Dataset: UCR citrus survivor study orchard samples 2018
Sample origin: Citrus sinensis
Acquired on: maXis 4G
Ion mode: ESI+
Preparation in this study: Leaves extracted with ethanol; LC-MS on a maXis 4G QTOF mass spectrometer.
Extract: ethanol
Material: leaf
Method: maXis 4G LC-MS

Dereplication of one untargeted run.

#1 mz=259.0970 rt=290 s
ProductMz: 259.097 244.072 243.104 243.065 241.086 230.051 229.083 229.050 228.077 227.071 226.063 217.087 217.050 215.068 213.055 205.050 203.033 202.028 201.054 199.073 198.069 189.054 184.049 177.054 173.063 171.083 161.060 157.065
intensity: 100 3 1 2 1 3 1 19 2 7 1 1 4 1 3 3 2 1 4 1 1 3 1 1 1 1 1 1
assignment: [precursor] [C14H12O4+•] - [C14H11O4+ (CH4 lost)] [C15H13O3+ (H2O lost)] - - [C13H9O4+ (C2H6 lost)] [C14H12O3+•] [C14H11O3+ (CH4O lost)] - - [C12H9O4+ (C3H6 lost)] - [C13H9O3+ (C2H6O lost)] [C11H9O4+ (C4H6 lost)] [C11H7O4+ (C4H8 lost)] - [C12H9O3+ (C3H6O lost)] - - [C11H9O3+ (C4H6O lost)] - [C10H9O3+ (C5H6O lost)] - - [C10H9O2+ (C5H6O2 lost)] -
Call: Composition C15H15O4+; not identified further. Likely class: Coumarins and derivatives. (p = 1.00)

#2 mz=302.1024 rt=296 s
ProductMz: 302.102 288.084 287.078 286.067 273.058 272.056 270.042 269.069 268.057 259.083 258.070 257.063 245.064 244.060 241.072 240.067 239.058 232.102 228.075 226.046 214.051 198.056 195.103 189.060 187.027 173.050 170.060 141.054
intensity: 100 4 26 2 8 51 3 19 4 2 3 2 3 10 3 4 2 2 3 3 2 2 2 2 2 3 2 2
assignment: [precursor] - [C15H13NO5+•] - - [C14H10NO5+ (C2H6 lost)] - [C15H11NO4+•] - - - - - [C13H10NO4+ (C3H6O lost)] - [C14H10NO3+ (C2H6O2 lost)] - - - - - - - - - - - [C7H9O3+]
Call: C16H16NO5+; most likely C16H15NO5 as [M+H]+. No structure assigned. Likely class: Quinolines and derivatives. (p = 0.98).
Candidates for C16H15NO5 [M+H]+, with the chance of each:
Citrusinine I, COc1cc(O)c2c(=O)c3cccc(O)c3n(C)c2c1OC, p=30%
1,5-dihydroxy-2,3-dimethoxy-10-methyl-9-acridone, COc1cc2c(c(O)c1OC)c(=O)c1cccc(O)c1n2C, p=6%
other, p=64%

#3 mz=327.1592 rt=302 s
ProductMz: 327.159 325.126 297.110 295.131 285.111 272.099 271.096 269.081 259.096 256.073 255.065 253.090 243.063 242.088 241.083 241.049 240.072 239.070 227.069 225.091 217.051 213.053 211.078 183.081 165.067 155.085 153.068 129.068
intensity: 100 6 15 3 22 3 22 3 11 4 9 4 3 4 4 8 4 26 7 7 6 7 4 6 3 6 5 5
assignment: [precursor] - - - - - [C16H15O4+ (C4H8 lost)] [C16H13O4+ (C4H10 lost)] [C15H15O4+ (C5H8 lost)] [C15H12O4+•] [C15H11O4+ (C5H12 lost)] - - - - [C14H9O4+ (C6H14 lost)] - [C15H11O3+ (C5H12O lost)] [C14H11O3+] [C15H13O2+] - - - [C13H11O+] - [C12H11+] - -
Call: C20H23O4+; most likely C20H22O4 as [M+H]+. No structure assigned. (p = 0.96).
Candidates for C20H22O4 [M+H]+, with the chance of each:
Dentatin, C=CC(C)(C)c1c2c(c(OC)c3ccc(=O)oc13)C=CC(C)(C)O2, p=29%
C=CC(C)(C)c1c(OC)c2c(c3ccc(=O)oc13)OC(C)(C)C=C2, p=17%
other, p=54%

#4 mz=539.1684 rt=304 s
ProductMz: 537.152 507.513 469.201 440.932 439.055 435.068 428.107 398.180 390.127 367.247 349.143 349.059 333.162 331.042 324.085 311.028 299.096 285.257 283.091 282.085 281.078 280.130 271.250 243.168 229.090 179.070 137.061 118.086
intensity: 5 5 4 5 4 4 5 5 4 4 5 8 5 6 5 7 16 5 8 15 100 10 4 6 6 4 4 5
assignment: - - - - - - - - - - [C22H21O4+] - - [C14H12NaO8+] - - - - - - [C15H14NaO4+] [C15H20O5+•] - - - [C10H11O3+] - -
Call: Composition C30H28NaO8+; not identified further. (p = 0.98)

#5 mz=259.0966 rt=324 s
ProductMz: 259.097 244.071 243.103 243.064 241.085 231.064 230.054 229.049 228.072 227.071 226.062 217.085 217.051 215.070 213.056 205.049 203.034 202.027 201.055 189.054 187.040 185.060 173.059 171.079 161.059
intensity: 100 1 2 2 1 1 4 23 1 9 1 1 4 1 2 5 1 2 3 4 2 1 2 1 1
assignment: [precursor] - - [C14H11O4+ (CH4 lost)] - - - [C13H9O4+ (C2H6 lost)] - [C14H11O3+ (CH4O lost)] - - - [C13H11O3+ (C2H4O lost)] - [C11H9O4+ (C4H6 lost)] - - [C12H9O3+ (C3H6O lost)] [C11H9O3+ (C4H6O lost)] - - [C11H9O2+ (C4H6O2 lost)] - [C10H9O2+ (C5H6O2 lost)]
Call: Composition C15H15O4+; not identified further. (p = 1.00)

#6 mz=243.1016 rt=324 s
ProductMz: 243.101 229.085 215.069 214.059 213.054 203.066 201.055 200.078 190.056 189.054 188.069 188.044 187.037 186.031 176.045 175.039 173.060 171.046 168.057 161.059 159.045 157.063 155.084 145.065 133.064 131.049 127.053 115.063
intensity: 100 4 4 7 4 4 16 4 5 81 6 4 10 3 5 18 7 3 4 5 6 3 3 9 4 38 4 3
assignment: [precursor] - - - [C13H9O3+ (C2H6 lost)] - [C12H9O3+ (C3H6 lost)] - - [C11H9O3+ (C4H6 lost)] - - - - - [C10H7O3+ (C5H8 lost)] [C11H9O2+ (C4H6O lost)] - - [C10H9O2+ (C5H6O lost)] [C10H7O2+ (C5H8O lost)] - - [C10H9O+ (C5H6O2 lost)] [C9H9O+] [C9H7O+] [C10H7+] -
Call: Composition C15H15O3+; not identified further. Likely class: Coumarins and derivatives. (p = 1.00)

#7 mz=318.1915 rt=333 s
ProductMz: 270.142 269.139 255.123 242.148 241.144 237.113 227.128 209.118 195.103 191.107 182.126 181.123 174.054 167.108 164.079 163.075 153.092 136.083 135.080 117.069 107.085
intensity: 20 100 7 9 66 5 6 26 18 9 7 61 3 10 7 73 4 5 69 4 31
assignment: - [C14H21O5+ (CH7NO lost)] [C13H19O5+ (C2H9NO lost)] - [C13H21O4+ (C2H7NO2 lost)] [C13H17O4+ (C2H11NO2 lost)] [C12H19O4+ (C3H9NO2 lost)] [C12H17O3+] - [C12H15O2+] - [C11H17O2+] - - - [C10H11O2+] [C9H13O2+] - [C9H11O+] - [C8H11+]
Call: C15H28NO6+; most likely C15H24O6 as [M+NH4]+. No structure assigned. (p = 0.96)

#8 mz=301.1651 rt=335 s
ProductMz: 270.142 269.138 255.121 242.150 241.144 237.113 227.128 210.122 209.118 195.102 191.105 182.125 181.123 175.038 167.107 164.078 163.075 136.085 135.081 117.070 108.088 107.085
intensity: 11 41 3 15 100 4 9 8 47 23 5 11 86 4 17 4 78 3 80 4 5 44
assignment: - [C14H21O5+ (CH4O lost)] - - [C13H21O4+ (C2H4O2 lost)] [C13H17O4+ (C2H8O2 lost)] [C12H19O4+ (C3H6O2 lost)] - [C12H17O3+ (C3H8O3 lost)] [C11H15O3+] - - [C11H17O2+] - [C10H15O2+] - [C10H11O2+] - [C9H11O+] [C9H9+] - [C8H11+]
Call: C15H25O6+; most likely C15H24O6 as [M+H]+. No structure assigned. (p = 0.97)

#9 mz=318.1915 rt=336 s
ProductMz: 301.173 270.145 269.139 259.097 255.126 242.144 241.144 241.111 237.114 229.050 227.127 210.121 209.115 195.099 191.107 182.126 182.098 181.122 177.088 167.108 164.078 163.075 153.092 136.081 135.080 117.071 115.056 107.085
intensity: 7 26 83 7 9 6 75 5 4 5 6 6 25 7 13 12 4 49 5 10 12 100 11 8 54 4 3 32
assignment: - - [C14H21O5+ (CH7NO lost)] - - - [C13H21O4+ (C2H7NO2 lost)] - - - [C12H19O4+ (C3H9NO2 lost)] - - - [C12H15O2+] - - [C11H17O2+] - - - [C10H11O2+] - - [C9H11O+] - - [C8H11+]
Call: C15H28NO6+; most likely C15H24O6 as [M+NH4]+. No structure assigned. (p = 0.95)

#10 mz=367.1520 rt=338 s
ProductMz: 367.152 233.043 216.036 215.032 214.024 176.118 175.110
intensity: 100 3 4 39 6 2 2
assignment: [precursor] [C10H10NaO5+] - [C10H8NaO4+] [C10H7NaO4+•] - [C10H16NaO+]
Call: C20H24NaO5+; most likely C20H24O5 as [M+Na]+. No structure assigned. Likely class: Coumarins and derivatives. (p = 0.99).
Candidates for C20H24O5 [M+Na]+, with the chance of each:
COc1cc2ccc(=O)oc2cc1OCC=C(C)CCC=C(C)CO, p=8%
C=C(C)C(O)CCC(C)=CCOc1cc2oc(=O)ccc2cc1OC, p=4%
COc1c(OCC=C(C)CCC2OC2(C)C)ccc2ccc(=O)oc12, p=3%
other, p=85%

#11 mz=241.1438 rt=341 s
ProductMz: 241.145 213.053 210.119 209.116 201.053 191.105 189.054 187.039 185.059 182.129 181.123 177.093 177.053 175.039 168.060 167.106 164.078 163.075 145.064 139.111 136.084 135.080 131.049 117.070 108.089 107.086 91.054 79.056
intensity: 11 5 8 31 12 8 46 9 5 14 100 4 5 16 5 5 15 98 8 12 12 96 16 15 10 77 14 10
assignment: [precursor] - - [C12H17O3+ (CH4O lost)] - - - - - - [C11H17O2+ (C2H4O2 lost)] - - - - [C10H15O2+ (C3H6O2 lost)] - [C10H11O2+ (C3H10O2 lost)] - [C9H15O+] - [C9H11O+] [C9H7O+] [C9H9+] - [C8H11+] [C7H7+] -
Call: C13H21O4+; most likely C13H20O4 as [M+H]+. No structure assigned. (p = 0.93)

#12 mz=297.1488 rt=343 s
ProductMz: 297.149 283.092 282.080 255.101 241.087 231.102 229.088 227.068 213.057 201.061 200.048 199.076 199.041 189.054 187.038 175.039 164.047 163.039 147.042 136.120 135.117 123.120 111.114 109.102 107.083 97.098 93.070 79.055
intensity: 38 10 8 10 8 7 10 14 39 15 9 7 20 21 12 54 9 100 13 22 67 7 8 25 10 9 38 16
assignment: [precursor] - - [C16H15O3+ (C3H6 lost)] [C15H13O3+ (C4H8 lost)] [C14H15O3+ (C5H6 lost)] - - - - - [C13H11O2+ (C6H10O lost)] - [C11H9O3+] [C11H7O3+] [C10H7O3+] - [C9H7O3+] - - [C10H15+] - - [C8H13+] - - [C7H9+] [C6H7+]
Call: Composition C19H21O3+; not identified further. Likely class: Prenol lipids. (p = 1.00)

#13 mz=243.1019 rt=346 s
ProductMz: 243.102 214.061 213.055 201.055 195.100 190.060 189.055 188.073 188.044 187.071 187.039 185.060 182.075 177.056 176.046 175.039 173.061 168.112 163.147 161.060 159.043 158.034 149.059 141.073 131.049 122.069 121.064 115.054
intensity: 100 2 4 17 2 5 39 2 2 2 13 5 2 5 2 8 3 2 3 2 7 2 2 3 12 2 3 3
assignment: [precursor] - [C13H9O3+ (C2H6 lost)] [C12H9O3+ (C3H6 lost)] - - [C11H9O3+ (C4H6 lost)] - - - [C11H7O3+ (C4H8 lost)] [C12H9O2+ (C3H6O lost)] - - - [C10H7O3+ (C5H8 lost)] - - - [C10H9O2+ (C5H6O lost)] [C10H7O2+ (C5H8O lost)] - - - [C9H7O+] - [C8H9O+] [C9H7+]
Call: Composition C15H15O3+; not identified further. Likely class: Coumarins and derivatives. (p = 1.00)

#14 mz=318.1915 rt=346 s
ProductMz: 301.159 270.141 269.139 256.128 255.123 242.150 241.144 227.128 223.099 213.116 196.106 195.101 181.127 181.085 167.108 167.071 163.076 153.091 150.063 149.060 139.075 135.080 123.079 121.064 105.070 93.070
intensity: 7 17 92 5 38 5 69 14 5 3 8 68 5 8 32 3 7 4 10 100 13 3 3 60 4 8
assignment: - - [C14H21O5+ (CH7NO lost)] - [C13H19O5+ (C2H9NO lost)] - [C13H21O4+ (C2H7NO2 lost)] [C12H19O4+ (C3H9NO2 lost)] - - - - - - - - [C10H11O2+] - - [C9H9O2+] [C8H11O2+] - - [C8H9O+] [C8H9+] [C7H9+]
Call: C15H28NO6+; most likely C15H24O6 as [M+NH4]+. No structure assigned. (p = 0.99)

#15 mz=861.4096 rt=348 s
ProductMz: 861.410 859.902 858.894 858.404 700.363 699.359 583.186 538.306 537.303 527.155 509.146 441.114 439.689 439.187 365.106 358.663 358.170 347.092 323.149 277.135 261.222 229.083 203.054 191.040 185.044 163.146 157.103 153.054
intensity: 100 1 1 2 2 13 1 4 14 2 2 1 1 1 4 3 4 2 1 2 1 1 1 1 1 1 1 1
assignment: [precursor] - - - - - - - [C27H46NaO9+] - [C18H30NaO15+] - - - [C12H22NaO11+] - - [C21H15O5+] [C17H23O6+] - [C18H29O+] [C12H14NaO3+] [C8H11O6+] - [C8H9O5+] - - -
Call: Composition C39H66NaO19+; not identified further. (p = 0.91)

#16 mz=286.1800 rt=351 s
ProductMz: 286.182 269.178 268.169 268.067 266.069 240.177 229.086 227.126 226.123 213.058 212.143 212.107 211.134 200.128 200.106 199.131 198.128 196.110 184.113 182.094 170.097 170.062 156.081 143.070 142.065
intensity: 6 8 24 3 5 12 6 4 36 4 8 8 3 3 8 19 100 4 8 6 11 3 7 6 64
assignment: [precursor] - [C18H22NO+ (H2O lost)] - - - - - [C15H16NO+ (C3H8O lost)] - [C15H18N+ (C3H6O2 lost)] [C14H14NO+ (C4H10O lost)] - - - - [C14H16N+ (C4H8O2 lost)] - - - - - [C11H10N+] - [C10H8N+]
Call: C18H24NO2+; most likely C18H23NO2 as [M+H]+. No structure assigned. Likely class: Indoles and derivatives. (p = 0.96)

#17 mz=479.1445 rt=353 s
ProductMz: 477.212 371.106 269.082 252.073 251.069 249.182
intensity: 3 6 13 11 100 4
assignment: - [C27H15O2+] [C16H13O4+] - [C16H11O3+] -
Call: Composition C28H24NaO6+; not identified further. (p = 0.92)

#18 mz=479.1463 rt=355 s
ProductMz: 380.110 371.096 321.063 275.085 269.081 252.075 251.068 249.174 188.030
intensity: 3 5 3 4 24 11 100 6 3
assignment: - - - - [C16H13O4+] [C14H13NaO3+•] [C14H12NaO3+] - -
Call: Composition C28H24NaO6+; not identified further. (p = 0.92)

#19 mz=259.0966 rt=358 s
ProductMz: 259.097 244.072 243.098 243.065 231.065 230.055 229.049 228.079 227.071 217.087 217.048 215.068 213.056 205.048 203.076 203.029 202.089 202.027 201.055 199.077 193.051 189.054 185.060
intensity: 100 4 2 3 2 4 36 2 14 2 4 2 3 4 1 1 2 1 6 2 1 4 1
assignment: [precursor] [C14H12O4+•] - [C14H11O4+ (CH4 lost)] [C13H11O4+ (C2H4 lost)] - [C13H9O4+ (C2H6 lost)] - [C14H11O3+ (CH4O lost)] [C13H13O3+ (C2H2O lost)] - - - - - - - - [C12H9O3+ (C3H6O lost)] - - [C11H9O3+ (C4H6O lost)] -
Call: Composition C15H15O4+; not identified further. (p = 1.00)

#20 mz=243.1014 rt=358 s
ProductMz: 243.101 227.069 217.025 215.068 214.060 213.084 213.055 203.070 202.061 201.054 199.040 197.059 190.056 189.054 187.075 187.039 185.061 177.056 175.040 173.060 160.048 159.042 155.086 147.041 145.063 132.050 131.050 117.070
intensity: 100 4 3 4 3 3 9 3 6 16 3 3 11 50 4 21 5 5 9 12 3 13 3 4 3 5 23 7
assignment: [precursor] - - - - - [C13H9O3+ (C2H6 lost)] [C12H11O3+ (C3H4 lost)] - [C12H9O3+ (C3H6 lost)] [C12H7O3+ (C3H8 lost)] [C13H9O2+ (C2H6O lost)] - [C11H9O3+ (C4H6 lost)] [C12H11O2+ (C3H4O lost)] [C11H7O3+ (C4H8 lost)] - - - [C11H9O2+ (C4H6O lost)] - - [C12H11+ (C3H4O3 lost)] - - - [C9H7O+] [C9H9+]
Call: Composition C15H15O3+; not identified further. Likely class: Coumarins and derivatives. (p = 1.00)
